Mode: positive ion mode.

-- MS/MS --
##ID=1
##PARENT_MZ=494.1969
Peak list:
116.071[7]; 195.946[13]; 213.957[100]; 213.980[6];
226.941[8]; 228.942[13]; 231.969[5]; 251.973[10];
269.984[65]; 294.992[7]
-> Not annotated. Elutes at 9.9 min.

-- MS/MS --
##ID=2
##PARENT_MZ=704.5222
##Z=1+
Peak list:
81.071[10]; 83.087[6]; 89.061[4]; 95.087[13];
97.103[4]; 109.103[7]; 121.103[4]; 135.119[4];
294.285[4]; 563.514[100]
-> Composition C38H75NO8P+; not identified further. Likely class: Glycerophospholipids. Elutes at 10.0 min.
Peaks:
m/z 563.514 C33H72O4P+

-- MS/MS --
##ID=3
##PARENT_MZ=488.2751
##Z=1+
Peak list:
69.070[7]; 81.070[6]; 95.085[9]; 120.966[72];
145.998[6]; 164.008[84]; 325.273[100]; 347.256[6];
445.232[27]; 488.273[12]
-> Likely formula C22H44NO7P ([M+Na]+, ion C22H44NNaO7P+). Likely class: Glycerophospholipids. Elutes at 10.0 min.
Peaks:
m/z 69.070 C5H9+
m/z 81.070 C6H9+
m/z 95.085 C7H11+
m/z 145.998 C2H6NNaO3P+
m/z 164.008 C2H8NNaO4P+
m/z 325.273 C20H37O3+
m/z 347.256 C20H36NaO3+
m/z 445.232 C20H39NaO7P+
m/z 488.273 precursor

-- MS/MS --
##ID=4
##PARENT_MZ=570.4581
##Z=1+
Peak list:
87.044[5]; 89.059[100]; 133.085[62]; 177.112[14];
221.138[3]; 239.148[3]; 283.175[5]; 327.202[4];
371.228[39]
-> Likely formula C29H60O9 ([M+NH4]+, ion C29H64NO9+). Likely class: Organooxygen compounds. Elutes at 10.0 min.
Possible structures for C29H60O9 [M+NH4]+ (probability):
0.26 CCCCCCCCCCCC(C)OCCOCCOCCOCCOCCOCCOCCOCCO
0.14 CCCCCCCCCCCCCOCCOCCOCCOCCOCCOCCOCCOCCO
0.04 CCCCCCCCCCC(CC)OCCOCCOCCOCCOCCOCCOCCOCCO (in silico)
0.03 CCCCCCC(CCCCCC)OCCOCCOCCOCCOCCOCCOCCOCCO (in silico)
0.53 none of these
Peaks:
m/z 87.044 C4H7O2+
m/z 89.059 C4H9O2+
m/z 133.085 C6H13O3+
m/z 177.112 C8H17O4+
m/z 283.175 C12H27O7+
m/z 327.202 C14H31O8+
m/z 371.228 C16H35O9+

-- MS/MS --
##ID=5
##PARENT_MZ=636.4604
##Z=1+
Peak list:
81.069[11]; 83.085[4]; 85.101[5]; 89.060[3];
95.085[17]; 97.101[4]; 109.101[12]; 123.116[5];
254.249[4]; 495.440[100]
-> Lipid: PE 28:0 (C33H66NO8P, [M+H]+). Sum composition; the individual chains are not resolved. Elutes at 10.0 min.
Peaks:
m/z 81.069 C6H9+
m/z 85.101 C6H13+
m/z 95.085 C7H11+
m/z 109.101 C8H13+
m/z 123.116 C9H15+
m/z 495.440 C31H59O4+

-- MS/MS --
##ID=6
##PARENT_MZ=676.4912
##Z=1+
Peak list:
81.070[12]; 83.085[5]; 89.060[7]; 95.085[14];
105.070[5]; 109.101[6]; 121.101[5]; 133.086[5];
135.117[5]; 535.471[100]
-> Lipid: PE 31:1 (C36H70NO8P, [M+H]+). Sum composition; the individual chains are not resolved. Elutes at 10.0 min.
Peaks:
m/z 81.070 C6H9+
m/z 83.085 C6H11+
m/z 95.085 C7H11+
m/z 105.070 C8H9+
m/z 109.101 C8H13+
m/z 121.101 C9H13+
m/z 135.117 C10H15+
m/z 535.471 C34H63O4+

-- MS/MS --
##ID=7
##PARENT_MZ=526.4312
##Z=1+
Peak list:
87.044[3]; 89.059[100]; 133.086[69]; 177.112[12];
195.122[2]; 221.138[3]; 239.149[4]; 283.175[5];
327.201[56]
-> Likely formula C27H56O8 ([M+NH4]+, ion C27H60NO8+). Likely class: Organooxygen compounds. Elutes at 10.0 min.
Possible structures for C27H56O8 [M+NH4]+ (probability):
0.19 CCCCCCCCCCCCCOCCOCCOCCOCCOCCOCCOCCO
0.10 CCCCCCCCCCCC(C)OCCOCCOCCOCCOCCOCCOCCO (in silico)
0.71 none of these
Peaks:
m/z 239.149 C10H23O6+
m/z 283.175 C12H27O7+
m/z 327.201 C14H31O8+

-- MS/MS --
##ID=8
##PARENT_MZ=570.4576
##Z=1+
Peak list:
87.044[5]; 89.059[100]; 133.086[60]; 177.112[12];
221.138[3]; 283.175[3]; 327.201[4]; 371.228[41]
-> Likely formula C29H60O9 ([M+NH4]+, ion C29H64NO9+). Likely class: Organooxygen compounds. Elutes at 10.1 min.
Possible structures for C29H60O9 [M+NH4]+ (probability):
0.26 CCCCCCCCCCCC(C)OCCOCCOCCOCCOCCOCCOCCOCCO
0.14 CCCCCCCCCCCCCOCCOCCOCCOCCOCCOCCOCCOCCO
0.04 CCCCCCCCCCC(CC)OCCOCCOCCOCCOCCOCCOCCOCCO (in silico)
0.03 CCCCCCC(CCCCCC)OCCOCCOCCOCCOCCOCCOCCOCCO (in silico)
0.53 none of these
Peaks:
m/z 87.044 C4H7O2+
m/z 89.059 C4H9O2+
m/z 133.086 C6H13O3+
m/z 177.112 C8H17O4+
m/z 371.228 C16H35O9+

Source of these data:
Organism or sample type: Escherichia coli
Mass spectrometer: Orbitrap ID-X
Method: Orbitrap ID-X LC-MS/MS
Extract: methanol pellet extraction
Medium: M20
Project: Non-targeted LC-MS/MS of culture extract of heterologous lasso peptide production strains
